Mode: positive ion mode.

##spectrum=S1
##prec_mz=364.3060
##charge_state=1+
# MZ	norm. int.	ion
332.2925	164
328.8509	124
262.1430	158
261.2426	152	C15H33O3+
151.0965	501	C6H15O4+
137.1323	115	C10H17+
123.1169	142	C9H15+
121.1015	121	C9H13+
107.0703	524	C4H11O3+
99.9691	119
97.0946	111
95.0856	136	C7H11+
93.0700	124	C7H9+
89.0597	566
87.0441	999	C4H7O2+
83.0854	119	C6H11+
81.0701	150	C6H9+
Assignment: C19H42NO5+; most likely C19H38O5 as [M+NH4]+. No structure assigned. (p = 0.83). Elutes at 11.1 min.
Possible structures for C19H38O5 [M+NH4]+ (probability): 28% 4-[2-(2-undecoxyethoxy)ethoxy]butanoic acid, CCCCCCCCCCCOCCOCCOCCCC(=O)O; 72% other

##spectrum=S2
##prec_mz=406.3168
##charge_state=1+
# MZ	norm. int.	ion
357.2665	145
343.2474	146	C19H35O5+ loss of C2H9NO
342.2641	58	C19H36NO4+ loss of C2H8O2
325.2372	551	C19H33O4+ loss of C2H11NO2
293.2106	80	C18H29O3+
275.2005	133	C18H27O2+
247.2055	53
229.1945	32
183.1733	61
175.0967	419	C8H15O4+
168.0891	113
167.0860	155	C13H11+
161.0809	999	C7H13O4+
143.0703	850	C7H11O3+
129.0546	279	C6H9O3+
123.1167	59	C9H15+
115.0755	425	C6H11O2+
111.0441	826	C6H7O2+
109.1013	116	C8H13+
101.0597	56	C5H9O2+
97.0648	63	C6H9O+
95.0856	190	C7H11+
91.0544	82	C7H7+
83.0493	128	C5H7O+
81.0701	120	C6H9+
Assignment: C21H44NO6+; most likely C21H40O6 as [M+NH4]+. No structure assigned. (p = 0.94). Elutes at 10.9 min.

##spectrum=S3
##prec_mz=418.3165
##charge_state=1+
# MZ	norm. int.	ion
387.2744	56	C21H39O6+ loss of CH5N
369.2633	38
355.2497	32
337.2372	47	C20H33O4+ loss of C2H11NO2
259.2257	32
241.2160	90	C15H29O2+
209.1900	105	C14H25O+
191.1793	78	C14H23+
161.0809	995	C7H13O4+
147.0652	102	C6H11O4+
143.0703	594	C7H11O3+
135.1169	43	C10H15+
129.0546	595	C6H9O3+
121.1011	36
115.0754	536	C6H11O2+
111.0441	999	C6H7O2+
109.1012	38
101.0598	194	C5H9O2+
97.0649	113	C6H9O+
95.0856	47	C7H11+
83.0493	164	C5H7O+
81.0701	41	C6H9+
Assignment: C22H44NO6+; most likely C22H40O6 as [M+NH4]+. No structure assigned. Class: Fatty Acyls. (p = 1.00). Elutes at 11.1 min.

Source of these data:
Source given for the study: environmental samples
MS platform: Q Exactive
Method: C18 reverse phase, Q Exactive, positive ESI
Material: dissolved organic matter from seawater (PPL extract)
Extract: solid phase extraction (PPL), methanol
Project: Lab ETNP 2017 and 2018
